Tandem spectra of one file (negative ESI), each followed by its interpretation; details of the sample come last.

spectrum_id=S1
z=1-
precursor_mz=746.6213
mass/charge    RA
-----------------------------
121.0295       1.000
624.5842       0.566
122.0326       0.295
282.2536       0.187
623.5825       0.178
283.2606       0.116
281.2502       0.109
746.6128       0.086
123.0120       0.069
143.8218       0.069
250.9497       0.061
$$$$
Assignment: No annotation. Observed at 17.2 min. Collision energy 30.

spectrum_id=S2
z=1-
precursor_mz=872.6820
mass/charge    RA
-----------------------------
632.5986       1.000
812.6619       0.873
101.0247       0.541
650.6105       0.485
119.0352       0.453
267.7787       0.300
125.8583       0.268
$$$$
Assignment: C49H94NO11-; most likely C47H91NO9 as [M+CH3COO]-. No structure assigned. Observed at 17.2 min. Collision energy 30.
Assigned peaks: 812.6619 C47H90NO9- (loss of C2H4O2); 650.6105 C41H80NO4-; 632.5986 C41H78NO3-; 119.0352 C4H7O4-; 101.0247 C4H5O3-

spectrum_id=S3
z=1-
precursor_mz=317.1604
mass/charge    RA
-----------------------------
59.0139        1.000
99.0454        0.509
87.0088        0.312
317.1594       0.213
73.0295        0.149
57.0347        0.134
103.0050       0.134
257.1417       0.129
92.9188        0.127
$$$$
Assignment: Composition C15H25O7-; not identified further. Observed at 17.2 min. Collision energy 30.
Assigned peaks: 317.1594 C15H25O7- precursor; 99.0454 C5H7O2-; 87.0088 C3H3O3-; 73.0295 C3H5O2-; 59.0139 C2H3O2-; 57.0347 C3H5O-

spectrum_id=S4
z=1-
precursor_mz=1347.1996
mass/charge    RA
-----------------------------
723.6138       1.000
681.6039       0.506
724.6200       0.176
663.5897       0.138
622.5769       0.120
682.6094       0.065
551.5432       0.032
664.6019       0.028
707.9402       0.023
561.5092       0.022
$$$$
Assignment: Unknown. Observed at 17.2 min. Collision energy 30.

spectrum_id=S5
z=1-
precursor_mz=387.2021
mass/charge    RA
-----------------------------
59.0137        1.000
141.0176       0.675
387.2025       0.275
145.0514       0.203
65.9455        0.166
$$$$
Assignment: Composition C19H31O8-; not identified further. Observed at 17.3 min. Collision energy 30.
Assigned peaks: 387.2025 C19H31O8- precursor; 145.0514 C6H9O4-; 59.0137 C2H3O2-

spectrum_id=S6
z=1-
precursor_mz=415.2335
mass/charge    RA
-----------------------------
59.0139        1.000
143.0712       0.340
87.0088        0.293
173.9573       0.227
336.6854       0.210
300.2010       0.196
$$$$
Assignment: Composition C21H35O8-; not identified further. Observed at 17.3 min. Collision energy 30.
Assigned peaks: 143.0712 C7H11O3-; 87.0088 C3H3O3-; 59.0139 C2H3O2-

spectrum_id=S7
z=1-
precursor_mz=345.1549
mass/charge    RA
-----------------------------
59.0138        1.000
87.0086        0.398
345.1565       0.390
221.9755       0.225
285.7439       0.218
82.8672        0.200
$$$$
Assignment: Composition C16H25O8-; not identified further. Observed at 17.3 min. Collision energy 30.
Assigned peaks: 345.1565 C16H25O8- precursor; 87.0086 C3H3O3-; 59.0138 C2H3O2-

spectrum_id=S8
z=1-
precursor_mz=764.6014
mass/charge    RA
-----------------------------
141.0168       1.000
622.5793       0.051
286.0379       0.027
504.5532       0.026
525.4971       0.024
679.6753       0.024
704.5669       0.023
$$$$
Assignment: No annotation. Observed at 17.3 min. Collision energy 30.

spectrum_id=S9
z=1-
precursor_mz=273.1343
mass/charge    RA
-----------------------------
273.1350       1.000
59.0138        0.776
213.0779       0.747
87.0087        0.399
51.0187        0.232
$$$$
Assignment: Composition C13H21O6-; not identified further. Observed at 17.3 min. Collision energy 30.
Assigned peaks: 273.1350 C13H21O6- precursor; 87.0087 C3H3O3- (loss of C10H18O3); 59.0138 C2H3O2-

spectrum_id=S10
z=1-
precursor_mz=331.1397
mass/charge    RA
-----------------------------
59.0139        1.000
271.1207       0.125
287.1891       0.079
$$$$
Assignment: Composition C15H23O8-; not identified further. Observed at 17.3 min. Collision energy 30.
Assigned peaks: 59.0139 C2H3O2-

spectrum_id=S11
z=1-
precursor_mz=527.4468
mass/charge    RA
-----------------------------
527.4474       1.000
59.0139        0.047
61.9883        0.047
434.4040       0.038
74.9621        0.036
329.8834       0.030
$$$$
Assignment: No confident match or formula. Observed at 17.3 min. Collision energy 30.

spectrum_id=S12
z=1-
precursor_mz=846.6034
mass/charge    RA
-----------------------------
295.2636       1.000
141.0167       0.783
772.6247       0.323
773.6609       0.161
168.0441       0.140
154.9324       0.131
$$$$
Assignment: Not annotated. Observed at 17.3 min. Collision energy 30.

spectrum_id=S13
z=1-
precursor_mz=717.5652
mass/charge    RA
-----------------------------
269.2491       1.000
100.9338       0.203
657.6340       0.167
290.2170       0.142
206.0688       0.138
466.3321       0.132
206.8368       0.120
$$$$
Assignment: Unknown. Observed at 17.3 min. Collision energy 30.

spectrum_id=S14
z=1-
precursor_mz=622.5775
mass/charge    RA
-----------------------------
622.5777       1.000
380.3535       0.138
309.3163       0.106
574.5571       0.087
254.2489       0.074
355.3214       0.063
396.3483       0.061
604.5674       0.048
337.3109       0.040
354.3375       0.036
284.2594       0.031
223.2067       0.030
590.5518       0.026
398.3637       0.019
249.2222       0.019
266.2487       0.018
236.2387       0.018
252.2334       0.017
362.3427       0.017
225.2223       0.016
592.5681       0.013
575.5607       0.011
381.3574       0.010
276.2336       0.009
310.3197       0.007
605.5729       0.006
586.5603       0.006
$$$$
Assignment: Composition C39H76NO4-; not identified further. Observed at 17.3 min. Collision energy 30.
Assigned peaks: 622.5777 C39H76NO4- precursor; 604.5674 C39H74NO3- (loss of H2O); 592.5681 C38H74NO3- (loss of CH2O); 590.5518 C38H72NO3- (loss of CH4O); 574.5571 C38H72NO2- (loss of CH4O2); 398.3637 C24H48NO3-; 396.3483 C24H46NO3-; 380.3535 C24H46NO2-; 362.3427 C24H44NO-; 355.3214 C22H43O3-; 354.3375 C22H44NO2-; 337.3109 C22H41O2-; 309.3163 C21H41O-; 284.2594 C17H34NO2-; 276.2336 C18H30NO-; 266.2487 C17H32NO-; 254.2489 C16H32NO-; 252.2334 C16H30NO-; 249.2222 C17H29O-; 236.2387 C16H30N-; 225.2223 C15H29O-; 223.2067 C15H27O-

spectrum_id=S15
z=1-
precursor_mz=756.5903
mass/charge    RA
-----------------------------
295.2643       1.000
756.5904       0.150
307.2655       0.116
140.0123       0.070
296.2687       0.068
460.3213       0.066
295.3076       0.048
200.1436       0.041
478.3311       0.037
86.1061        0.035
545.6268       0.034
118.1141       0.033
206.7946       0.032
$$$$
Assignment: C43H83NO7P-; most likely C43H84NO7P as [M-H]-. No structure assigned. Likely class: Glycerophospholipids. Observed at 17.3 min. Collision energy 30.
Assigned peaks: 756.5904 C43H83NO7P- precursor; 295.2643 C19H35O2-; 200.1436 C14H18N-; 140.0123 C2H7NO4P-

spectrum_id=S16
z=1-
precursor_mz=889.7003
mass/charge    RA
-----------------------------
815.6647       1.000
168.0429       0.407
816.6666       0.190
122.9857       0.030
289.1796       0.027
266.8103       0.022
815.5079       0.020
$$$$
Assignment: Lipid SM 42:1;O3 (C47H95N2O7P, [M+CH3COO]-); chains and positions are not fixed. Observed at 17.3 min. Collision energy 30.
Assigned peaks: 815.6647 C46H92N2O7P- (loss of C3H6O2); 168.0429 C4H11NO4P-

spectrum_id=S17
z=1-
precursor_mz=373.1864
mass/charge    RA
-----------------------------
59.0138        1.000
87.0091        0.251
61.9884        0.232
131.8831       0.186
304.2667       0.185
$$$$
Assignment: Composition C18H29O8-; not identified further. Observed at 17.3 min. Collision energy 30.
Assigned peaks: 87.0091 C3H3O3-; 59.0138 C2H3O2-

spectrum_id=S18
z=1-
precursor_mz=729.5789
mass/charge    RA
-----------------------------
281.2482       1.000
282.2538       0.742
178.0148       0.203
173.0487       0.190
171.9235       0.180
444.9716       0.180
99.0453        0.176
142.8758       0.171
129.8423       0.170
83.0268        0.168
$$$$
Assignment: Unknown. Observed at 17.3 min. Collision energy 30.

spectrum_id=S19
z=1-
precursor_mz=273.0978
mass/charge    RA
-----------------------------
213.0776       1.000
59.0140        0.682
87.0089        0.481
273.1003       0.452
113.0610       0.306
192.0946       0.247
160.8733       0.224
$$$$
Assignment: Composition C12H17O7-; not identified further. Observed at 17.3 min. Collision energy 30.
Assigned peaks: 273.1003 C12H17O7- precursor; 213.0776 C10H13O5- (loss of C2H4O2); 113.0610 C6H9O2- (loss of C6H8O5); 87.0089 C3H3O3- (loss of C9H14O4); 59.0140 C2H3O2-

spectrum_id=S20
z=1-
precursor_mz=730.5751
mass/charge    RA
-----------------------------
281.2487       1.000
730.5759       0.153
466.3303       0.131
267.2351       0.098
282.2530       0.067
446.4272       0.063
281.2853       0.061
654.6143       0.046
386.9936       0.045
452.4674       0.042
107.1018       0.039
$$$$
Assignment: C41H81NO7P-; most likely C41H82NO7P as [M-H]-. No structure assigned. Observed at 17.3 min. Collision energy 30.
Assigned peaks: 730.5759 C41H81NO7P- precursor; 466.3303 C23H49NO6P-; 281.2853 C19H37O-; 281.2487 C18H33O2-

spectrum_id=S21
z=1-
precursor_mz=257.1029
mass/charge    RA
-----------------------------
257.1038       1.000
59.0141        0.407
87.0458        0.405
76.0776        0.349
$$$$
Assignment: Composition C12H17O6-; not identified further. Observed at 17.3 min. Collision energy 30.
Possible structures for C12H18O6 [M-H]- (probability): 2-methyl-5,9-dioxo-3-propyl-1,4-dioxonane-2-carboxylic acid, CCCC1OC(=O)CCCC(=O)OC1(C)C(=O)O: 0.05; 8alpha-Acetoxy-5alpha-hydroxy-7-oxodecan-10-olide, CC(=O)OC1CC(C)OC(=O)CCC(O)CC1=O: 0.05; CC(=O)OCC1OC=CC(O)C1OC(=O)C(C)C: 0.04; not listed: 0.86
Assigned peaks: 257.1038 C12H17O6- precursor; 87.0458 C4H7O2- (loss of C8H10O4); 59.0141 C2H3O2- (loss of C10H14O4)

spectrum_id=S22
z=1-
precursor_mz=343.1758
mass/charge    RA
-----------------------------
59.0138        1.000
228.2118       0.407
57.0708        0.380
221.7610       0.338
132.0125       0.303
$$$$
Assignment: Composition C17H27O7-; not identified further. Observed at 17.3 min. Collision energy 30.
Assigned peaks: 59.0138 C2H3O2-; 57.0708 C4H9-

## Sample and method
Source: Caenorhabditis elegans
Instrument: Thermo Orbitrap ID-X Tribrid
Study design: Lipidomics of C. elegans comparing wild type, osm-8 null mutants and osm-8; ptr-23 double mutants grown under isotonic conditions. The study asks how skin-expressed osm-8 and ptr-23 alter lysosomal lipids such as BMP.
Genotype: osm-8(dr170) mutant
Material: whole worms (day 1 adults)
Time: day 1 adult
Medium: NGM plates with OP50, 51 mM NaCl
Method: negative mode lipidomics, C18
Study: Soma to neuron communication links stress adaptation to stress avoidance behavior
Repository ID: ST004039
